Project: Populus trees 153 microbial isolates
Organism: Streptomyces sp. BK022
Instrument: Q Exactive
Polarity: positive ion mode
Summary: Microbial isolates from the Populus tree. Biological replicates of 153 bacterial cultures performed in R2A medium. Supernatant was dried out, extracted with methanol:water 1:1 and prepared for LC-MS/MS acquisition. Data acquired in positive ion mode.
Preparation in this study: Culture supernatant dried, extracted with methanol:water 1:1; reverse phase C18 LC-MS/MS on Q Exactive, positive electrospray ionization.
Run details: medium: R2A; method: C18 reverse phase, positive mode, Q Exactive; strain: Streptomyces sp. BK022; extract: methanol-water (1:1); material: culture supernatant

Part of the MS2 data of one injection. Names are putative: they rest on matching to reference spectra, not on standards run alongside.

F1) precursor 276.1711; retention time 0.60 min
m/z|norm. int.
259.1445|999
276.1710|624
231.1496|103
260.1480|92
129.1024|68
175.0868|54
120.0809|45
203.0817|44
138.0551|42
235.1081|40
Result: Likely formula C15H21N3O2 ([M+H]+, ion C15H22N3O2+). Class: Carboxylic acids and derivatives. (p = 0.72).
Candidates for C15H21N3O2 [M+H]+, with the chance of each: 3-(4-aminobutyl)-6-benzylpiperazine-2,5-dione, NCCCCC1NC(=O)C(Cc2ccccc2)NC1=O (0.39) | something else (0.61)
Peak assignments: 276.1710 C15H22N3O2+ precursor | 259.1445 C15H19N2O2+ loss of NH3 | 231.1496 C14H19N2O+ loss of CH3NO | 203.0817 C11H11N2O2+ loss of C4H11N | 175.0868 C10H11N2O+ | 138.0551 C7H8NO2+ | 129.1024 C6H13N2O+ | 120.0809 C8H10N+

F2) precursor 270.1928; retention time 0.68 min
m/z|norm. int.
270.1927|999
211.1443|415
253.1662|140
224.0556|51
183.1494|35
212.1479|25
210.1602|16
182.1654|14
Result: Likely formula C12H23N5O2 ([M+H]+, ion C12H24N5O2+). (p = 0.99).
Candidates for C12H23N5O2 [M+H]+, with the chance of each: cyclo(L-Leu-Arg), CC(C)CC1NC(=O)C(CCCNC(=N)N)NC1=O (0.43) | CCC(C)C1NC(=O)C(CCCNC(=N)N)NC1=O (in silico) (0.04) | something else (0.53)
Peak assignments: 270.1927 C12H24N5O2+ precursor | 253.1662 C12H21N4O2+ loss of NH3 | 211.1443 C11H19N2O2+ loss of CH5N3 | 183.1494 C10H19N2O+ loss of C2H5N3O

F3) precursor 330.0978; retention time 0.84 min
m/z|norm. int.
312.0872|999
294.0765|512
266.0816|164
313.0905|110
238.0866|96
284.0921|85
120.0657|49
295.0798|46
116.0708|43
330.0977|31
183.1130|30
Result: Likely formula C17H15NO6 ([M+H]+, ion C17H16NO6+). (p = 0.87).
Peak assignments: 330.0977 C17H16NO6+ precursor | 312.0872 C17H14NO5+ loss of H2O | 294.0765 C17H12NO4+ loss of 2 H2O | 284.0921 C16H14NO4+ loss of CH2O2 | 266.0816 C16H12NO3+ loss of CH2O2 + H2O | 238.0866 C15H12NO2+ loss of C2H4O4 | 116.0708 C5H10NO2+

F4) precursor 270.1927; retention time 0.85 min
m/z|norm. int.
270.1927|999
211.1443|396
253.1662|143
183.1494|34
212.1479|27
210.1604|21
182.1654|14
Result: Likely formula C12H23N5O2 ([M+H]+, ion C12H24N5O2+). Class: Carboxylic acids and derivatives. (p = 0.99).
Candidates for C12H23N5O2 [M+H]+, with the chance of each: cyclo(L-Leu-Arg), CC(C)CC1NC(=O)C(CCCNC(=N)N)NC1=O (0.43) | CCC(C)C1NC(=O)C(CCCNC(=N)N)NC1=O (in silico) (0.04) | something else (0.53)
Peak assignments: 270.1927 C12H24N5O2+ precursor | 253.1662 C12H21N4O2+ loss of NH3 | 211.1443 C11H19N2O2+ loss of CH5N3 | 210.1604 C11H20N3O+ loss of CH4N2O | 183.1494 C10H19N2O+ loss of C2H5N3O

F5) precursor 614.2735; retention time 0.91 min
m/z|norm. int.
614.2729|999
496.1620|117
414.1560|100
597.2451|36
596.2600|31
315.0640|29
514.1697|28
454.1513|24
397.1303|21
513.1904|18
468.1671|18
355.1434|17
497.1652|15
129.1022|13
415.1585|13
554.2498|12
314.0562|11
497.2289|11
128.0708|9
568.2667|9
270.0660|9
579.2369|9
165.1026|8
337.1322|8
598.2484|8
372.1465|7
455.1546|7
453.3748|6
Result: Level 4: C33H36FN7O2S | [M+H]+.
Peak assignments: 614.2729 C33H37FN7O2S+ precursor | 597.2451 C33H34FN6O2S+ loss of NH3 | 596.2600 C33H35FN7OS+ loss of H2O | 568.2667 C32H35FN7S+ loss of CH2O2 | 554.2498 C31H33FN7S+ loss of C2H4O2 | 514.1697 C28H25FN5O2S+ | 513.1904 C30H28FN3O2S+• | 414.1560 C26H23FN2S+• | 397.1303 C26H20FNS+• | 372.1465 C21H18N5O2+ | 129.1022 C6H13N2O+ | 128.0708 C6H10NO2+

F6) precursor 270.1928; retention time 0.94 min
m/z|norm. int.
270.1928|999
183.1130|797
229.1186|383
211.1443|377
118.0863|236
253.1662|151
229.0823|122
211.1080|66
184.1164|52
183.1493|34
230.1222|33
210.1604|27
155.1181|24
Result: Likely formula C12H23N5O2 ([M+H]+, ion C12H24N5O2+). Class: Carboxylic acids and derivatives. (p = 0.96).
Candidates for C12H23N5O2 [M+H]+, with the chance of each: cyclo(L-Leu-Arg), CC(C)CC1NC(=O)C(CCCNC(=N)N)NC1=O (0.50) | CCC(C)C1NC(=O)C(CCCNC(=N)N)NC1=O (in silico) (0.06) | something else (0.44)
Peak assignments: 270.1928 C12H24N5O2+ precursor | 253.1662 C12H21N4O2+ loss of NH3 | 211.1443 C11H19N2O2+ loss of CH5N3 | 183.1493 C10H19N2O+ loss of C2H5N3O | 183.1130 C9H15N2O2+ loss of C3H9N3 | 118.0863 C5H12NO2+

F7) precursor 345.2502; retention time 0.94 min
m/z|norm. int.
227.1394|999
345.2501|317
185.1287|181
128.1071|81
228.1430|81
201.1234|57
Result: Likely formula C16H32N4O4 ([M+H]+, ion C16H33N4O4+). (p = 0.97).
Candidates for C16H32N4O4 [M+H]+, with the chance of each: CC(=O)NCCCCCNC(=O)CCC(=O)N(O)CCCCCN (in silico) (0.19) | something else (0.81)
Peak assignments: 345.2501 C16H33N4O4+ precursor | 227.1394 C11H19N2O3+ | 201.1234 C9H17N2O3+ | 185.1287 C9H17N2O2+ | 128.1071 C7H14NO+

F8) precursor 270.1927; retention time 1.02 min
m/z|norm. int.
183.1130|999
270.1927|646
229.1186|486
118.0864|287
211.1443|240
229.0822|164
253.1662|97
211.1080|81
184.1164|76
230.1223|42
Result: Likely formula C12H23N5O2 ([M+H]+, ion C12H24N5O2+). Class: Carboxylic acids and derivatives. (p = 0.95).
Candidates for C12H23N5O2 [M+H]+, with the chance of each: cyclo(L-Leu-Arg), CC(C)CC1NC(=O)C(CCCNC(=N)N)NC1=O (0.50) | CCC(C)C1NC(=O)C(CCCNC(=N)N)NC1=O (in silico) (0.06) | something else (0.44)
Peak assignments: 270.1927 C12H24N5O2+ precursor | 253.1662 C12H21N4O2+ loss of NH3 | 211.1443 C11H19N2O2+ loss of CH5N3 | 183.1130 C9H15N2O2+ loss of C3H9N3 | 118.0864 C5H12NO2+

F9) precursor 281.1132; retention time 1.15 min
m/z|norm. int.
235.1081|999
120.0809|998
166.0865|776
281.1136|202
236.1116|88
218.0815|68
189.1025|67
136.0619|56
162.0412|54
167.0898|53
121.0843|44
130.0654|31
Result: Level 3: C13H16N2O5 | [M+H]+ | Asp-Phe or isomer | NC(CC(=O)O)C(O)=NC(Cc1ccccc1)C(=O)O. Compound class: Carboxylic acids and derivatives.
Peak assignments: 281.1136 C13H17N2O5+ precursor | 235.1081 C12H15N2O3+ loss of CH2O2 | 166.0865 C9H12NO2+ | 130.0654 C9H8N+ | 120.0809 C8H10N+

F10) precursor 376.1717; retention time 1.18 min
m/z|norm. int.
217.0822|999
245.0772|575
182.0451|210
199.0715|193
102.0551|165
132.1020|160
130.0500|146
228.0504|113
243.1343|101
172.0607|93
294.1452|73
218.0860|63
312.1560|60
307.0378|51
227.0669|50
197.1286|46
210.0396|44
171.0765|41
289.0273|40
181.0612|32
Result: Likely formula C15H25N3O8 ([M+H]+, ion C15H26N3O8+). (p = 1.00).
Peak assignments: 312.1560 C14H22N3O5+ loss of CH2O2 + H2O | 294.1452 C14H20N3O4+ loss of CH6O4 | 245.0772 C9H13N2O6+ | 243.1343 C11H19N2O4+ | 228.0504 C9H10NO6+ | 227.0669 C9H11N2O5+ | 217.0822 C8H13N2O5+ | 199.0715 C8H11N2O4+ | 197.1286 C10H17N2O2+ | 182.0451 C8H8NO4+ | 172.0607 C7H10NO4+ | 171.0765 C7H11N2O3+ | 132.1020 C6H14NO2+ | 130.0500 C5H8NO3+ | 102.0551 C4H8NO2+

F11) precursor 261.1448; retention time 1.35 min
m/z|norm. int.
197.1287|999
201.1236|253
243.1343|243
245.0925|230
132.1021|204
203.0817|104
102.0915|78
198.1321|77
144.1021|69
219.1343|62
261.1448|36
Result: The ion is C11H21N2O5+. Class: Fatty Acyls. (p = 1.00).
Peak assignments: 261.1448 C11H21N2O5+ precursor | 243.1343 C11H19N2O4+ loss of H2O | 219.1343 C9H19N2O4+ loss of C2H2O | 201.1236 C9H17N2O3+ loss of C2H4O2 | 197.1287 C10H17N2O2+ loss of CH2O2 + H2O | 144.1021 C7H14NO2+ | 132.1021 C6H14NO2+ | 102.0915 C5H12NO+

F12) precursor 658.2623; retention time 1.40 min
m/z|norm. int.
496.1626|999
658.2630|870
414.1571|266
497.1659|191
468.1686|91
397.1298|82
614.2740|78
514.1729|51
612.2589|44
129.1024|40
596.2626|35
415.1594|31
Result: Unassigned.

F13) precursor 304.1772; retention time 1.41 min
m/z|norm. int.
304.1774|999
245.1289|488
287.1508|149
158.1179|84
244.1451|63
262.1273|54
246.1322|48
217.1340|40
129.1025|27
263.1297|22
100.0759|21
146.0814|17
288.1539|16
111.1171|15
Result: Likely formula C15H21N5O2 ([M+H]+, ion C15H22N5O2+). Class: Carboxylic acids and derivatives. (p = 0.96).
Candidates for C15H21N5O2 [M+H]+, with the chance of each: N=C(N)NCCCC1NC(=O)C(Cc2ccccc2)NC1=O (0.43) | something else (0.57)
Peak assignments: 304.1774 C15H22N5O2+ precursor | 287.1508 C15H19N4O2+ loss of NH3 | 245.1289 C14H17N2O2+ loss of CH5N3 | 244.1451 C14H18N3O+ loss of CH4N2O | 217.1340 C13H17N2O+ loss of C2H5N3O | 158.1179 C8H16NO2+ | 129.1025 C6H13N2O+ | 100.0759 C5H10NO+

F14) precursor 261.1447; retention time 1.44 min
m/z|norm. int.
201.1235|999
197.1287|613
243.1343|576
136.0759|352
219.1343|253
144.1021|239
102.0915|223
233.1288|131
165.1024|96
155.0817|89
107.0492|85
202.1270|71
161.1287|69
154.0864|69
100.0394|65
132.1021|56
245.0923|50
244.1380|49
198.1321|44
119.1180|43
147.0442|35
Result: Likely formula C11H20N2O5 ([M+H]+, ion C11H21N2O5+). Class: Fatty Acyls. (p = 0.98).
Candidates for C11H20N2O5 [M+H]+, with the chance of each: CC(=O)N(O)CCCCCNC(=O)CCC(=O)O (in silico) (0.20) | something else (0.80)
Peak assignments: 243.1343 C11H19N2O4+ loss of H2O | 219.1343 C9H19N2O4+ loss of C2H2O | 201.1235 C9H17N2O3+ loss of C2H4O2 | 197.1287 C10H17N2O2+ loss of CH2O2 + H2O | 165.1024 C9H13N2O+ loss of C2H8O4 | 161.1287 C7H17N2O2+ | 155.0817 C7H11N2O2+ | 154.0864 C8H12NO2+ | 144.1021 C7H14NO2+ | 136.0759 C8H10NO+ | 132.1021 C6H14NO2+ | 119.1180 C5H15N2O+ | 107.0492 C7H7O+ | 102.0915 C5H12NO+ | 100.0394 C4H6NO2+

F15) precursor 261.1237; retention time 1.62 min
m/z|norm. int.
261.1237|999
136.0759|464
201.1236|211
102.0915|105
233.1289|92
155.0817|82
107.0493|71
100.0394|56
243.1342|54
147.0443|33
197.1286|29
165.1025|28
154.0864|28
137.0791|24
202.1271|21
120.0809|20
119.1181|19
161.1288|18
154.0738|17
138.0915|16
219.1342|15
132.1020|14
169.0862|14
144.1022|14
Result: The ion is C14H17N2O3+. (p = 1.00).
Peak assignments: 261.1237 C14H17N2O3+ precursor | 233.1289 C13H17N2O2+ loss of CO | 165.1025 C9H13N2O+ loss of C5H4O2 | 155.0817 C7H11N2O2+ | 154.0864 C8H12NO2+ | 147.0443 C9H7O2+ | 136.0759 C8H10NO+ | 120.0809 C8H10N+ | 107.0493 C7H7O+ | 102.0915 C5H12NO+ | 100.0394 C4H6NO2+

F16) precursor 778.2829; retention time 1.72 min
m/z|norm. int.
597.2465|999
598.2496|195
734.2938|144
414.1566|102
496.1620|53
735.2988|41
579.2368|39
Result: No annotation.

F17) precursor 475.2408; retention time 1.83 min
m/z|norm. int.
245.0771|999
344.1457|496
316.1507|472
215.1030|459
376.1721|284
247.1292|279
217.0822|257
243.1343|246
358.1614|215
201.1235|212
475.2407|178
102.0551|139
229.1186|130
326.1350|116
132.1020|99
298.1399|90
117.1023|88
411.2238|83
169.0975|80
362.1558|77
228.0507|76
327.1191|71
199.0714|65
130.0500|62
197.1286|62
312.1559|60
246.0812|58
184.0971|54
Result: Likely formula C20H34N4O9 ([M+H]+, ion C20H35N4O9+). Class: Polypeptides. (p = 0.98).
Peak assignments: 475.2407 C20H35N4O9+ precursor | 411.2238 C19H31N4O6+ loss of CH2O2 + H2O | 376.1721 C15H26N3O8+ loss of C5H9NO | 362.1558 C14H24N3O8+ | 358.1614 C15H24N3O7+ | 344.1457 C14H22N3O7+ | 327.1191 C14H19N2O7+ | 326.1350 C14H20N3O6+ | 316.1507 C13H22N3O6+ | 312.1559 C14H22N3O5+ | 298.1399 C13H20N3O5+ | 247.1292 C10H19N2O5+ | 245.0771 C9H13N2O6+ | 243.1343 C11H19N2O4+ | 229.1186 C10H17N2O4+ | 228.0507 C9H10NO6+ | 217.0822 C8H13N2O5+ | 215.1030 C9H15N2O4+ | 201.1235 C9H17N2O3+ | 199.0714 C8H11N2O4+ | 197.1286 C10H17N2O2+ | 184.0971 C9H14NO3+ | 169.0975 C8H13N2O2+ | 132.1020 C6H14NO2+ | 130.0500 C5H8NO3+ | 117.1023 C5H13N2O+ | 102.0551 C4H8NO2+

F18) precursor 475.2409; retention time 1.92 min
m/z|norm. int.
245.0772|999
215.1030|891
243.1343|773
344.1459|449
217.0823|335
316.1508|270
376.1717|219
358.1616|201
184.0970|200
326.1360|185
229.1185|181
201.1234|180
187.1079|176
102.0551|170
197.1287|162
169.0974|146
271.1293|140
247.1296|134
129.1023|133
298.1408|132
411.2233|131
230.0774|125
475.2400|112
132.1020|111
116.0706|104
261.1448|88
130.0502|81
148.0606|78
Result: Likely formula C20H34N4O9 ([M+H]+, ion C20H35N4O9+). Class: Polypeptides. (p = 0.98).
Peak assignments: 475.2400 C20H35N4O9+ precursor | 411.2233 C19H31N4O6+ loss of CH2O2 + H2O | 376.1717 C15H26N3O8+ loss of C5H9NO | 358.1616 C15H24N3O7+ | 344.1459 C14H22N3O7+ | 326.1360 C14H20N3O6+ | 316.1508 C13H22N3O6+ | 298.1408 C13H20N3O5+ | 271.1293 C12H19N2O5+ | 261.1448 C11H21N2O5+ | 247.1296 C10H19N2O5+ | 245.0772 C9H13N2O6+ | 243.1343 C11H19N2O4+ | 230.0774 C8H12N3O5+ | 229.1185 C10H17N2O4+ | 217.0823 C8H13N2O5+ | 215.1030 C9H15N2O4+ | 201.1234 C9H17N2O3+ | 197.1287 C10H17N2O2+ | 187.1079 C8H15N2O3+ | 184.0970 C9H14NO3+ | 169.0974 C8H13N2O2+ | 148.0606 C5H10NO4+ | 132.1020 C6H14NO2+ | 130.0502 C5H8NO3+ | 129.1023 C6H13N2O+ | 116.0706 C5H10NO2+ | 102.0551 C4H8NO2+

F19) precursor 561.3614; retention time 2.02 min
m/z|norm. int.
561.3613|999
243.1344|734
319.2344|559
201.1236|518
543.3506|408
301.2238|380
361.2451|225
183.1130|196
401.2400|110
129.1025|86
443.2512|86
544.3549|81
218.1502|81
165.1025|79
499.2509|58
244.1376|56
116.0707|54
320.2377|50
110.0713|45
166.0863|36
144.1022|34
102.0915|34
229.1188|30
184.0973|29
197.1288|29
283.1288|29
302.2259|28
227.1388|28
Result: C25H48N6O8, [M+H]+: deferoxamine or an isomer (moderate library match). CC(=O)N(O)CCCCCNC(=O)CCC(=O)N(O)CCCCCNC(=O)CCC(=O)N(O)CCCCCN. Belongs to Organic acids and derivatives / Carboxylic acids and derivatives.
Peak assignments: 561.3613 C25H49N6O8+ precursor | 443.2512 C20H35N4O7+ | 401.2400 C18H33N4O6+ | 361.2451 C16H33N4O5+ | 319.2344 C14H31N4O4+ | 283.1288 C13H19N2O5+ | 243.1344 C11H19N2O4+ | 201.1236 C9H17N2O3+ | 183.1130 C9H15N2O2+ | 166.0863 C9H12NO2+ | 165.1025 C9H13N2O+ | 144.1022 C7H14NO2+ | 102.0915 C5H12NO+

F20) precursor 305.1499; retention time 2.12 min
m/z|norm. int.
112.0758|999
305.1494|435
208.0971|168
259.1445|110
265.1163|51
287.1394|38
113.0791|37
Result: Likely formula C16H20N2O4 ([M+H]+, ion C16H21N2O4+). Class: Carboxylic acids and derivatives. (p = 0.97).
Candidates for C16H20N2O4 [M+H]+, with the chance of each: CC(=O)N1CCCC1C(=O)NC(Cc1ccccc1)C(=O)O (0.23) | CC(=O)NC(Cc1ccccc1)C(=O)N1CCCC1C(=O)O (0.04) | something else (0.73)
Peak assignments: 305.1494 C16H21N2O4+ precursor | 259.1445 C15H19N2O2+ loss of CH2O2 | 208.0971 C11H14NO3+ loss of C5H7NO | 112.0758 C6H10NO+

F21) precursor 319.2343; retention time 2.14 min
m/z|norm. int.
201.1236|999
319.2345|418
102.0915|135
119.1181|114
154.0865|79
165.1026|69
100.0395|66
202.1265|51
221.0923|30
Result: Likely formula C14H30N4O4 ([M+H]+, ion C14H31N4O4+). (p = 0.91).
Candidates for C14H30N4O4 [M+H]+, with the chance of each: NCCCCCN(O)C(=O)CCC(=O)NCCCCCNO (in silico) (0.15) | NCCCCCN(O)C(=O)CCC(=O)N(O)CCCCCN (in silico) (0.06) | something else (0.79)
Peak assignments: 319.2345 C14H31N4O4+ precursor | 201.1236 C9H17N2O3+ | 165.1026 C9H13N2O+ | 154.0865 C8H12NO2+ | 119.1181 C5H15N2O+ | 102.0915 C5H12NO+ | 100.0395 C4H6NO2+

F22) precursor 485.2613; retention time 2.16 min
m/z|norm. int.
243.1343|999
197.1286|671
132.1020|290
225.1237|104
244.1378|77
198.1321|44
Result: The ion is C22H37N4O8+. (p = 0.98).
Peak assignments: 243.1343 C11H19N2O4+ | 225.1237 C11H17N2O3+ | 197.1286 C10H17N2O2+ | 132.1020 C6H14NO2+
